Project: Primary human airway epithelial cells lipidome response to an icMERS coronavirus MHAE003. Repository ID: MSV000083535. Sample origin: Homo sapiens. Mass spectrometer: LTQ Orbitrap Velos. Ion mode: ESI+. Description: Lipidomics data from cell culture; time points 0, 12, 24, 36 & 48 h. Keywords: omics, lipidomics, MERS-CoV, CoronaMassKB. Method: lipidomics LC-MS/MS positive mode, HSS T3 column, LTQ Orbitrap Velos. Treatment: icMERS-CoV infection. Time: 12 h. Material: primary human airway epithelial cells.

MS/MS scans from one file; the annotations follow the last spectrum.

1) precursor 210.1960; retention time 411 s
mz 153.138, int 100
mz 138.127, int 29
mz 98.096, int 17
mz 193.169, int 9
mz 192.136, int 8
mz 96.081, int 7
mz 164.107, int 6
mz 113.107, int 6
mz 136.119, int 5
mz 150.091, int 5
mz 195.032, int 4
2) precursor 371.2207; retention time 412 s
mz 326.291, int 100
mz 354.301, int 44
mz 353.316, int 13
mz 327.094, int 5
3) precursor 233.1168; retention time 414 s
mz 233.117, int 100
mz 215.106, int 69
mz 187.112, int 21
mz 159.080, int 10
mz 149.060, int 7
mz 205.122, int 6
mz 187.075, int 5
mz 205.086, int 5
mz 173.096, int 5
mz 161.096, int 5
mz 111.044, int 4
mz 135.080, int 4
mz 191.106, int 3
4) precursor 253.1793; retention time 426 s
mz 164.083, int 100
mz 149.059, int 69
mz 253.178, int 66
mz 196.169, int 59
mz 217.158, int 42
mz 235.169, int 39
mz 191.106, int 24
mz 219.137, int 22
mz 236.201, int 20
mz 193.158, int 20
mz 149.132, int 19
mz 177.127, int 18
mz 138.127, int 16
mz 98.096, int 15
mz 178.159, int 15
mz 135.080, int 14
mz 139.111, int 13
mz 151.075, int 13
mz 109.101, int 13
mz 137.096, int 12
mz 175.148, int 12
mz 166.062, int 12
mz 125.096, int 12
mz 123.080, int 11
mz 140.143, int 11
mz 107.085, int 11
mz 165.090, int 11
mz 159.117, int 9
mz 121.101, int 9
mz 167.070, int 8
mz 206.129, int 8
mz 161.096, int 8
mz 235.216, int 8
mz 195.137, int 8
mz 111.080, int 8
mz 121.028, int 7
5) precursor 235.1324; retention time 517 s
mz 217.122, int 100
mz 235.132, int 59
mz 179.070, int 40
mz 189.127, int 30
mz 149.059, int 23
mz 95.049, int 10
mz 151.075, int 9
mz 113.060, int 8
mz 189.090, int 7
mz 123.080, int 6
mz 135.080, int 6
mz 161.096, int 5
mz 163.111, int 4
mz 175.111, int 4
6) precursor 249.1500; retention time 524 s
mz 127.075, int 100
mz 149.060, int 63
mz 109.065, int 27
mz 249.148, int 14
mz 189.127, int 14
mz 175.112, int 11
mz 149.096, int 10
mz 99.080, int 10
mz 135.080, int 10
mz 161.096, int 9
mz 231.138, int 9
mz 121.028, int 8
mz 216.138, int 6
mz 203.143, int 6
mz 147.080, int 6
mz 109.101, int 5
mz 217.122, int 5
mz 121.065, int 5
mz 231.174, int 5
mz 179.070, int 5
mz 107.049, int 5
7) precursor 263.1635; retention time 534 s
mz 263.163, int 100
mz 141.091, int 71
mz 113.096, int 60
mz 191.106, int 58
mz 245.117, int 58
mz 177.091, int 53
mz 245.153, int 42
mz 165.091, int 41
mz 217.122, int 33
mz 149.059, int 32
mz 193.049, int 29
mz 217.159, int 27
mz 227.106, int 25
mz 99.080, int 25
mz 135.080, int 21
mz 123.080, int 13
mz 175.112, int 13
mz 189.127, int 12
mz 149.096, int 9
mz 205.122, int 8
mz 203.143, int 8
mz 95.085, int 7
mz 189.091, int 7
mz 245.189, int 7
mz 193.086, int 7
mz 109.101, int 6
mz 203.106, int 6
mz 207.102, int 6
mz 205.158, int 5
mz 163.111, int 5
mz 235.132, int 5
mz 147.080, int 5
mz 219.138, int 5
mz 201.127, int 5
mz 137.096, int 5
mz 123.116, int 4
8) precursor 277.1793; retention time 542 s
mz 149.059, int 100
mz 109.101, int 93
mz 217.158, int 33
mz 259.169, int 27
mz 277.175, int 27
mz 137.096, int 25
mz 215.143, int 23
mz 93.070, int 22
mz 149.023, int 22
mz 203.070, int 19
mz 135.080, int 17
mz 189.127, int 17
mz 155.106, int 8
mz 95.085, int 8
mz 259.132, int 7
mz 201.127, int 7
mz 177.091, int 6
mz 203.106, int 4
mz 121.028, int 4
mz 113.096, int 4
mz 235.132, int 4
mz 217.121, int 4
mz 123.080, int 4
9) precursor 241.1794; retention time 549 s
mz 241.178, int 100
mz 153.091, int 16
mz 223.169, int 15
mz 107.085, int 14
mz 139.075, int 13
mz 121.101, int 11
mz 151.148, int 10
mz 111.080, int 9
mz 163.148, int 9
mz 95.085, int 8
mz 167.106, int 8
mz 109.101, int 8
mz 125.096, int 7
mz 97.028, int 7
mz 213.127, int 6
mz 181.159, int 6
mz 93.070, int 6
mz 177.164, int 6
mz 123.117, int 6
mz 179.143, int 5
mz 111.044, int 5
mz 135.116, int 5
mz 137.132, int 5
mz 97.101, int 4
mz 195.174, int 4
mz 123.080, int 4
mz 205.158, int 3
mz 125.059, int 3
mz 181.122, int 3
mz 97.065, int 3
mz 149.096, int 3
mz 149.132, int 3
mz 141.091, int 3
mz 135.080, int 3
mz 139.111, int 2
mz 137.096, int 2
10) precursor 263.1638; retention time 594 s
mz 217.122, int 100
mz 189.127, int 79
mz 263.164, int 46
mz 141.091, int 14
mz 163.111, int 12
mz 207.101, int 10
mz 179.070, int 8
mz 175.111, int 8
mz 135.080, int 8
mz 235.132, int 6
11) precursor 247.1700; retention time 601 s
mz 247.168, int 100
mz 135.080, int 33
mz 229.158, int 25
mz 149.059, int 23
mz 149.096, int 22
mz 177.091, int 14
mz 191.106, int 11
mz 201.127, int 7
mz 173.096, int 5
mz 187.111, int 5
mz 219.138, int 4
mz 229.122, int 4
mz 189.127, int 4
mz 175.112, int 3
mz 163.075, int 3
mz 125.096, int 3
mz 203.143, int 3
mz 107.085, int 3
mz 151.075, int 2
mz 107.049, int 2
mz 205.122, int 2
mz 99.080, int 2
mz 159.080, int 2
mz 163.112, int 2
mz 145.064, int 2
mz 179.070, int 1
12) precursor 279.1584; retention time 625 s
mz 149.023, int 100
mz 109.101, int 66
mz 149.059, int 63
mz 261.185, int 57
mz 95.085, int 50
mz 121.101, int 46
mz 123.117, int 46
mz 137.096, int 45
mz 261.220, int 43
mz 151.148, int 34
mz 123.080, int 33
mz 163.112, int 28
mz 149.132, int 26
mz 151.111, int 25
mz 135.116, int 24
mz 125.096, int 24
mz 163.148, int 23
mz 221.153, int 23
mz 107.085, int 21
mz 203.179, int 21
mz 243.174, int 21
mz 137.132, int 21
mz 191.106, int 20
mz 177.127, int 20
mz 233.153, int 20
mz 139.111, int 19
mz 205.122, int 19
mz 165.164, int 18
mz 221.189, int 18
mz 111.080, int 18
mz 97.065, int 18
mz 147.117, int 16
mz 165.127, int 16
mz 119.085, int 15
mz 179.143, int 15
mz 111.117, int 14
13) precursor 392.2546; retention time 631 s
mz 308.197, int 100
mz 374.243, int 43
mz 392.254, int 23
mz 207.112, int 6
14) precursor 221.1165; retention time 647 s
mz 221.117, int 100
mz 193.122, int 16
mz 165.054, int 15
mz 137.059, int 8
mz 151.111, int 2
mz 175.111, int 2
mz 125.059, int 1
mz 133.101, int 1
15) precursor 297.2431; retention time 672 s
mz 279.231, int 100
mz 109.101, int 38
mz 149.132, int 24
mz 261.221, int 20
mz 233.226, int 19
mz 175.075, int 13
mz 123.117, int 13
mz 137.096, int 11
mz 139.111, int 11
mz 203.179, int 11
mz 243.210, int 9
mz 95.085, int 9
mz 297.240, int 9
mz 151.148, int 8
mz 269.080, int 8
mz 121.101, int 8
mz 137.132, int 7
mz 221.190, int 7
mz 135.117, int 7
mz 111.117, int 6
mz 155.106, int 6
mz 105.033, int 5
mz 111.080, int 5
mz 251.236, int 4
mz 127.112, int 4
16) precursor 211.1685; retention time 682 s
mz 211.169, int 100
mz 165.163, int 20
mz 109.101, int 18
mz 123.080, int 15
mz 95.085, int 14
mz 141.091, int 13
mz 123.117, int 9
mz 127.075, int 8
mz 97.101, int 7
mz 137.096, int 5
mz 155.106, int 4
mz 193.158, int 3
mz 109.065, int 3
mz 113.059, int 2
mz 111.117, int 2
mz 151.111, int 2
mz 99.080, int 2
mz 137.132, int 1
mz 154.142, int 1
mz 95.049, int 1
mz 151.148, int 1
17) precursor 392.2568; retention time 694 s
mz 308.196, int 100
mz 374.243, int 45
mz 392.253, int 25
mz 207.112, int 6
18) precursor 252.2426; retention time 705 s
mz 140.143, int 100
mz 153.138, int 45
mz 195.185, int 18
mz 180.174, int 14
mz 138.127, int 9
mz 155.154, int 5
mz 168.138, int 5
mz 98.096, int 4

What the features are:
1 (210.1960): Likely formula C12H23N3 ([M+H]+, ion C12H24N3+).
Annotated peaks: m/z 193.169 C12H21N2+; m/z 153.138 C9H17N2+; m/z 138.127 C9H16N+; m/z 113.107 C6H13N2+; m/z 98.096 C6H12N+; m/z 96.081 C6H10N+
2 (371.2207): Unassigned.
3 (233.1168): Ion formula C14H17O3+; adduct and structure open.
Annotated peaks: m/z 233.117 precursor; m/z 215.106 C14H15O2+; m/z 205.122 C13H17O2+; m/z 205.086 C12H13O3+; m/z 191.106 C12H15O2+; m/z 187.112 C13H15O+; m/z 187.075 C12H11O2+; m/z 173.096 C12H13O+; m/z 161.096 C11H13O+; m/z 159.080 C11H11O+; m/z 149.060 C9H9O2+; m/z 135.080 C9H11O+; m/z 111.044 C6H7O2+
4 (253.1793): Likely formula C15H24O3 ([M+H]+, ion C15H25O3+).
Annotated peaks: m/z 253.178 precursor; m/z 235.169 C15H23O2+; m/z 219.137 C14H19O2+; m/z 217.158 C15H21O+; m/z 195.137 C12H19O2+; m/z 193.158 C13H21O+; m/z 191.106 C12H15O2+; m/z 177.127 C12H17O+; m/z 175.148 C13H19+; m/z 167.070 C9H11O3+; m/z 165.090 C10H13O2+; m/z 164.083 C10H12O2+•; m/z 159.117 C12H15+; m/z 151.075 C9H11O2+; m/z 149.132 C11H17+; m/z 139.111 C9H15O+; m/z 137.096 C9H13O+; m/z 135.080 C9H11O+; m/z 125.096 C8H13O+; m/z 123.080 C8H11O+; m/z 121.101 C9H13+; m/z 121.028 C7H5O2+; m/z 111.080 C7H11O+; m/z 109.101 C8H13+; m/z 107.085 C8H11+
5 (235.1324): Likely formula C14H18O3 ([M+H]+, ion C14H19O3+).
Annotated peaks: m/z 235.132 precursor; m/z 217.122 C14H17O2+; m/z 189.127 C13H17O+; m/z 189.090 C12H13O2+; m/z 179.070 C10H11O3+; m/z 175.111 C12H15O+; m/z 163.111 C11H15O+; m/z 161.096 C11H13O+; m/z 151.075 C9H11O2+; m/z 149.059 C9H9O2+; m/z 135.080 C9H11O+; m/z 123.080 C8H11O+; m/z 113.060 C6H9O2+; m/z 95.049 C6H7O+
Structure candidates for C14H18O3 [M+H]+, most likely first: 0.06 CCOc1ccc(C2(C(=O)O)CC2(C)C)cc1; 0.04 3-(4-ethoxyphenyl)-4-methylpent-2-enoic acid, CCOc1ccc(C(=CC(=O)O)C(C)C)cc1; 0.90 something else
6 (249.1500): Likely formula C15H20O3 ([M+H]+, ion C15H21O3+).
Annotated peaks: m/z 249.148 precursor; m/z 231.138 C15H19O2+; m/z 217.122 C14H17O2+; m/z 203.143 C14H19O+; m/z 189.127 C13H17O+; m/z 179.070 C10H11O3+; m/z 175.112 C12H15O+; m/z 161.096 C11H13O+; m/z 149.096 C10H13O+; m/z 149.060 C9H9O2+; m/z 147.080 C10H11O+; m/z 135.080 C9H11O+; m/z 127.075 C7H11O2+; m/z 121.065 C8H9O+; m/z 121.028 C7H5O2+; m/z 109.101 C8H13+; m/z 109.065 C7H9O+; m/z 107.049 C7H7O+; m/z 99.080 C6H11O+
7 (263.1635): Likely formula C16H22O3 ([M+H]+, ion C16H23O3+).
Annotated peaks: m/z 263.163 precursor; m/z 245.153 C16H21O2+; m/z 235.132 C14H19O3+; m/z 219.138 C14H19O2+; m/z 217.159 C15H21O+; m/z 217.122 C14H17O2+; m/z 207.102 C12H15O3+; m/z 205.158 C14H21O+; m/z 205.122 C13H17O2+; m/z 203.143 C14H19O+; m/z 203.106 C13H15O2+; m/z 201.127 C14H17O+; m/z 193.086 C11H13O3+; m/z 191.106 C12H15O2+; m/z 189.127 C13H17O+; m/z 189.091 C12H13O2+; m/z 177.091 C11H13O2+; m/z 175.112 C12H15O+; m/z 165.091 C10H13O2+; m/z 163.111 C11H15O+; m/z 149.096 C10H13O+; m/z 149.059 C9H9O2+; m/z 147.080 C10H11O+; m/z 141.091 C8H13O2+; m/z 137.096 C9H13O+; m/z 135.080 C9H11O+; m/z 123.116 C9H15+; m/z 123.080 C8H11O+; m/z 113.096 C7H13O+; m/z 109.101 C8H13+; m/z 99.080 C6H11O+; m/z 95.085 C7H11+
8 (277.1793): Ion formula C17H25O3+; adduct and structure open.
Annotated peaks: m/z 259.169 C17H23O2+; m/z 235.132 C14H19O3+; m/z 217.158 C15H21O+; m/z 217.121 C14H17O2+; m/z 215.143 C15H19O+; m/z 203.106 C13H15O2+; m/z 201.127 C14H17O+; m/z 189.127 C13H17O+; m/z 177.091 C11H13O2+; m/z 155.106 C9H15O2+; m/z 149.059 C9H9O2+; m/z 149.023 C8H5O3+; m/z 137.096 C9H13O+; m/z 135.080 C9H11O+; m/z 123.080 C8H11O+; m/z 121.028 C7H5O2+; m/z 113.096 C7H13O+; m/z 109.101 C8H13+; m/z 95.085 C7H11+; m/z 93.070 C7H9+
9 (241.1794): Ion formula C14H25O3+; adduct and structure open.
Annotated peaks: m/z 241.178 precursor; m/z 223.169 C14H23O2+; m/z 205.158 C14H21O+; m/z 195.174 C13H23O+; m/z 181.159 C12H21O+; m/z 181.122 C11H17O2+; m/z 179.143 C12H19O+; m/z 177.164 C13H21+; m/z 167.106 C10H15O2+; m/z 163.148 C12H19+; m/z 153.091 C9H13O2+; m/z 151.148 C11H19+; m/z 149.132 C11H17+; m/z 141.091 C8H13O2+; m/z 139.111 C9H15O+; m/z 139.075 C8H11O2+; m/z 137.132 C10H17+; m/z 137.096 C9H13O+; m/z 135.116 C10H15+; m/z 125.096 C8H13O+; m/z 125.059 C7H9O2+; m/z 123.117 C9H15+; m/z 123.080 C8H11O+; m/z 121.101 C9H13+; m/z 111.080 C7H11O+; m/z 111.044 C6H7O2+; m/z 109.101 C8H13+; m/z 107.085 C8H11+; m/z 97.101 C7H13+; m/z 97.065 C6H9O+; m/z 97.028 C5H5O2+; m/z 95.085 C7H11+; m/z 93.070 C7H9+
10 (263.1638): Ion formula C16H23O3+; adduct and structure open.
Annotated peaks: m/z 263.164 precursor; m/z 235.132 C14H19O3+; m/z 217.122 C14H17O2+; m/z 207.101 C12H15O3+; m/z 189.127 C13H17O+; m/z 179.070 C10H11O3+; m/z 175.111 C12H15O+; m/z 163.111 C11H15O+; m/z 141.091 C8H13O2+; m/z 135.080 C9H11O+
11 (247.1700): Ion formula C16H23O2+; adduct and structure open.
Annotated peaks: m/z 247.168 precursor; m/z 229.158 C16H21O+; m/z 219.138 C14H19O2+; m/z 205.122 C13H17O2+; m/z 203.143 C14H19O+; m/z 201.127 C14H17O+; m/z 191.106 C12H15O2+; m/z 189.127 C13H17O+; m/z 187.111 C13H15O+; m/z 177.091 C11H13O2+; m/z 175.112 C12H15O+; m/z 173.096 C12H13O+; m/z 163.112 C11H15O+; m/z 163.075 C10H11O2+; m/z 159.080 C11H11O+; m/z 151.075 C9H11O2+; m/z 149.096 C10H13O+; m/z 149.059 C9H9O2+; m/z 145.064 C10H9O+; m/z 135.080 C9H11O+; m/z 125.096 C8H13O+; m/z 107.085 C8H11+; m/z 107.049 C7H7O+; m/z 99.080 C6H11O+
12 (279.1584): Likely formula C16H22O4 ([M+H]+, ion C16H23O4+).
Annotated peaks: m/z 233.153 C15H21O2+; m/z 221.153 C14H21O2+; m/z 205.122 C13H17O2+; m/z 191.106 C12H15O2+; m/z 179.143 C12H19O+; m/z 177.127 C12H17O+; m/z 165.164 C12H21+; m/z 165.127 C11H17O+; m/z 163.148 C12H19+; m/z 163.112 C11H15O+; m/z 151.148 C11H19+; m/z 151.111 C10H15O+; m/z 149.132 C11H17+; m/z 149.059 C9H9O2+; m/z 149.023 C8H5O3+; m/z 147.117 C11H15+; m/z 139.111 C9H15O+; m/z 137.132 C10H17+; m/z 137.096 C9H13O+; m/z 135.116 C10H15+; m/z 125.096 C8H13O+; m/z 123.117 C9H15+; m/z 123.080 C8H11O+; m/z 121.101 C9H13+; m/z 119.085 C9H11+; m/z 111.117 C8H15+; m/z 111.080 C7H11O+; m/z 109.101 C8H13+; m/z 107.085 C8H11+; m/z 97.065 C6H9O+; m/z 95.085 C7H11+
Structure candidates for C16H22O4 [M+H]+, most likely first: 0.17 Dibutyl phthalate, CCCCOC(=O)c1ccccc1C(=O)OCCCC; 0.09 Octyl hydrogen phthalate, CCCCCCCCOC(=O)c1ccccc1C(=O)O; 0.06 Diisobutyl phthalate, CC(C)COC(=O)c1ccccc1C(=O)OCC(C)C; 0.05 MEHP, CCCCC(CC)COC(=O)c1ccccc1C(=O)O; 0.63 something else
13 (392.2546): Likely formula C21H33N3O4 ([M+H]+, ion C21H34N3O4+). Likely class: Benzene and substituted derivatives.
Annotated peaks: m/z 392.254 precursor; m/z 374.243 C21H32N3O3+; m/z 308.197 C16H26N3O3+; m/z 207.112 C11H15N2O2+
Structure candidates for C21H33N3O4 [M+H]+, most likely first: 0.04 CC(C)(C)C(=O)Nc1cc(NC(=O)C(C)(C)C)c(O)c(NC(=O)C(C)(C)C)c1 (in silico); 0.04 CC(C)CC(=O)Nc1cc(NC(=O)CC(C)C)c(O)c(NC(=O)CC(C)C)c1 (in silico); 0.03 CCCCC(=O)Nc1cc(NC(=O)CCCC)c(O)c(NC(=O)CCCC)c1 (in silico); 0.89 something else
14 (221.1165): Ion formula C13H17O3+; adduct and structure open.
Annotated peaks: m/z 221.117 precursor; m/z 193.122 C12H17O2+; m/z 175.111 C12H15O+; m/z 165.054 C9H9O3+; m/z 151.111 C10H15O+; m/z 137.059 C8H9O2+; m/z 133.101 C10H13+; m/z 125.059 C7H9O2+
15 (297.2431): Likely formula C18H32O3 ([M+H]+, ion C18H33O3+).
Annotated peaks: m/z 297.240 precursor; m/z 279.231 C18H31O2+; m/z 261.221 C18H29O+; m/z 251.236 C17H31O+; m/z 243.210 C18H27+; m/z 233.226 C17H29+; m/z 221.190 C15H25O+; m/z 203.179 C15H23+; m/z 155.106 C9H15O2+; m/z 151.148 C11H19+; m/z 149.132 C11H17+; m/z 139.111 C9H15O+; m/z 137.132 C10H17+; m/z 137.096 C9H13O+; m/z 135.117 C10H15+; m/z 127.112 C8H15O+; m/z 123.117 C9H15+; m/z 121.101 C9H13+; m/z 111.117 C8H15+; m/z 111.080 C7H11O+; m/z 109.101 C8H13+; m/z 105.033 C7H5O+; m/z 95.085 C7H11+
16 (211.1685): Likely formula C13H22O2 ([M+H]+, ion C13H23O2+).
Annotated peaks: m/z 211.169 precursor; m/z 193.158 C13H21O+; m/z 165.163 C12H21+; m/z 155.106 C9H15O2+; m/z 151.148 C11H19+; m/z 151.111 C10H15O+; m/z 141.091 C8H13O2+; m/z 137.132 C10H17+; m/z 137.096 C9H13O+; m/z 127.075 C7H11O2+; m/z 123.117 C9H15+; m/z 123.080 C8H11O+; m/z 113.059 C6H9O2+; m/z 111.117 C8H15+; m/z 109.101 C8H13+; m/z 109.065 C7H9O+; m/z 99.080 C6H11O+; m/z 97.101 C7H13+; m/z 95.085 C7H11+; m/z 95.049 C6H7O+
Structure candidates for C13H22O2 [M+H]+, most likely first: 0.17 2-heptyl-3,4-dimethyl-2H-furan-5-one, CCCCCCCC1OC(=O)C(C)=C1C; 0.04 5-methyl-3-(5-methylheptyl)furan-2(5H)-one, CCC(C)CCCCC1=CC(C)OC1=O; 0.03 3-nonylideneoxolan-2-one, CCCCCCCCC=C1CCOC1=O; 0.76 something else
17 (392.2568): Likely formula C21H33N3O4 ([M+H]+, ion C21H34N3O4+). Likely class: Benzene and substituted derivatives.
Annotated peaks: m/z 392.253 precursor; m/z 374.243 C21H32N3O3+; m/z 308.196 C16H26N3O3+; m/z 207.112 C11H15N2O2+
Structure candidates for C21H33N3O4 [M+H]+, most likely first: 0.04 CC(C)(C)C(=O)Nc1cc(NC(=O)C(C)(C)C)c(O)c(NC(=O)C(C)(C)C)c1 (in silico); 0.04 CC(C)CC(=O)Nc1cc(NC(=O)CC(C)C)c(O)c(NC(=O)CC(C)C)c1 (in silico); 0.03 CCCCC(=O)Nc1cc(NC(=O)CCCC)c(O)c(NC(=O)CCCC)c1 (in silico); 0.89 something else
18 (252.2426): Likely formula C15H29N3 ([M+H]+, ion C15H30N3+).
Annotated peaks: m/z 195.185 C12H23N2+; m/z 180.174 C12H22N+; m/z 155.154 C9H19N2+; m/z 153.138 C9H17N2+; m/z 140.143 C9H18N+; m/z 138.127 C9H16N+; m/z 98.096 C6H12N+
